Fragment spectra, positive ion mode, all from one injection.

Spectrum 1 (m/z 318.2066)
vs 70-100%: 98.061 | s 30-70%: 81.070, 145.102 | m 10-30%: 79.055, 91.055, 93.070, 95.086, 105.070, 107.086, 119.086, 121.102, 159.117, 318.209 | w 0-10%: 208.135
Composition C19H28NO3+; not identified further. Elutes at 33 s.
Peaks:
- 318.209: precursor
- 159.117: C12H15+
- 121.102: C9H13+
- 119.086: C9H11+
- 107.086: C8H11+
- 105.070: C8H9+
- 98.061: C5H8NO+
- 95.086: C7H11+
- 93.070: C7H9+
- 91.055: C7H7+
- 81.070: C6H9+
- 79.055: C6H7+

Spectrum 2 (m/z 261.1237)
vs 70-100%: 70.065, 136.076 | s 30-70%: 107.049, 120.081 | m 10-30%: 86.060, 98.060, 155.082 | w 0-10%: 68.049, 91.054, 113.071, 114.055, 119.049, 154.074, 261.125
[M+H]+, C14H16N2O3, c1cc(CC2N=C(O)C3CCCN3C2=O)ccc1O, cyclo(tyrosyl-prolyl) [level 2]. Elutes at 34 s.
Peaks:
- 261.125: precursor
- 155.082: C7H11N2O2+
- 136.076: C8H10NO+ tyrosine immonium
- 119.049: C8H7O+
- 113.071: C5H9N2O+
- 107.049: C7H7O+ hydroxybenzyl
- 98.060: C5H8NO+
- 70.065: C4H8N+ pyrrolinium (proline/pyrrolidine immonium)

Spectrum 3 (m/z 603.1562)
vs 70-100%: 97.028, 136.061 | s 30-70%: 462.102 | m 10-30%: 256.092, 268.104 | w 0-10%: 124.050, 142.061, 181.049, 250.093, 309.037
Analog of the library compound (Nc1ccn(C2OC(CO)C(OP(=O)(O)OCC3OC(n4cnc5c(N)ncnc54)C(O)C3O)C2O)c(=O)n1); mass difference +30.0106, +CH2O. So [M+H]+ of C20H27N8O12P. The scaffold is a hypothesis. Elutes at 54 s.
Peaks:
- 142.061: C5H8N3O2+
- 97.028: C5H5O2+

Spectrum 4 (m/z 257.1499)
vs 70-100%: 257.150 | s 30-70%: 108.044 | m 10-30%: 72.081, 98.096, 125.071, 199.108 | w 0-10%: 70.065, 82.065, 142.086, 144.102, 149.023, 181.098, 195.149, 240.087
Best ion formula, uncertain: C12H21N2O4+. Elutes at 56 s.
Peaks:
- 257.150: precursor
- 199.108: C9H15N2O3+
- 195.149: C11H19N2O+
- 181.098: C9H13N2O2+
- 144.102: C7H14NO2+
- 142.086: C7H12NO2+
- 125.071: C6H9N2O+
- 108.044: C6H6NO+
- 98.096: C6H12N+
- 82.065: C5H8N+
- 72.081: C4H10N+
- 70.065: C4H8N+

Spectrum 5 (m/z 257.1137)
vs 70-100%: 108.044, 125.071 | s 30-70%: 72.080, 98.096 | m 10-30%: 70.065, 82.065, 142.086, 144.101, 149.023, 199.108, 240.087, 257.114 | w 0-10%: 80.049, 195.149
Composition C11H17N2O5+; not identified further. Elutes at 57 s.
Chance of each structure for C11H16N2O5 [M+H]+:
- 1-(beta-Ribofuranosyl)-1,4-dihydronicotinamide, NC(=O)C1=CN(C2OC(CO)C(O)C2O)C=CC1 52%
- none of these 48%
Peaks:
- 257.114: precursor
- 240.087: C11H14NO5+
- 199.108: C9H15N2O3+
- 149.023: C8H5O3+
- 144.101: C7H14NO2+
- 142.086: C7H12NO2+
- 125.071: C6H9N2O+
- 108.044: C6H6NO+
- 98.096: C6H12N+
- 82.065: C5H8N+
- 80.049: C5H6N+
- 72.080: C4H10N+
- 70.065: C4H8N+

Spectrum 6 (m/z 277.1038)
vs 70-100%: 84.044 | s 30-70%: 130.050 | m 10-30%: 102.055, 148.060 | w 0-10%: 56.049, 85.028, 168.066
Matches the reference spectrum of .gamma.-Glutamyl-L-glutamic Acid. Formula C10H16N2O7, ion [M+H]+, structure NC(CCC(=O)NC(CCC(=O)O)C(=O)O)C(=O)O. Elutes at 59 s.
Peaks:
- 168.066: C8H10NO3+
- 148.060: C5H10NO4+
- 130.050: C5H8NO3+
- 102.055: C4H8NO2+
- 85.028: C4H5O2+
- 84.044: C4H6NO+
- 56.049: C3H6N+

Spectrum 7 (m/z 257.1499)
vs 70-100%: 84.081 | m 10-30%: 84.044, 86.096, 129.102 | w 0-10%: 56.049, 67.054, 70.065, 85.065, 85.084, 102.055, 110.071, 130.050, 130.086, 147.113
Composition C12H21N2O4+; not identified further. Another ion of the same compound would help confirm this. Elutes at 60 s.
Peaks:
- 130.086: C6H12NO2+
- 130.050: C5H8NO3+
- 129.102: C6H13N2O+
- 86.096: C5H12N+
- 84.081: C5H10N+
- 84.044: C4H6NO+
- 56.049: C3H6N+

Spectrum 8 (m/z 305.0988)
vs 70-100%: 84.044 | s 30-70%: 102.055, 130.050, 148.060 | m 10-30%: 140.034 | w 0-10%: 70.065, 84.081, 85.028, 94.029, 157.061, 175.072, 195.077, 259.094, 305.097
Likely formula C11H16N2O8 ([M+H]+, ion C11H17N2O8+). Class: Carboxylic acids and derivatives. Elutes at 63 s.
Chance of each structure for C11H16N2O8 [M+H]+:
- NC(CCC(=O)O)C(=O)C(=O)NC(CCC(=O)O)C(=O)O 5%
- O=C(O)CCC(N=CNC(CCC(=O)O)C(=O)O)C(=O)O (in silico) 5%
- none of these 90%
Peaks:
- 305.097: precursor
- 259.094: C10H15N2O6+
- 195.077: C9H11N2O3+
- 148.060: C5H10NO4+
- 140.034: C6H6NO3+
- 130.050: C5H8NO3+
- 102.055: C4H8NO2+
- 94.029: C5H4NO+
- 85.028: C4H5O2+
- 84.044: C4H6NO+

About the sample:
Sample origin: Burkholderia
MS platform: Orbitrap ID-X
Preparation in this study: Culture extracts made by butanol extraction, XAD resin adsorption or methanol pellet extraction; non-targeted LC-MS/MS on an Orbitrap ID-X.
This injection: extract: XAD resin; medium: M20; method: Orbitrap ID-X LC-MS/MS
Dataset: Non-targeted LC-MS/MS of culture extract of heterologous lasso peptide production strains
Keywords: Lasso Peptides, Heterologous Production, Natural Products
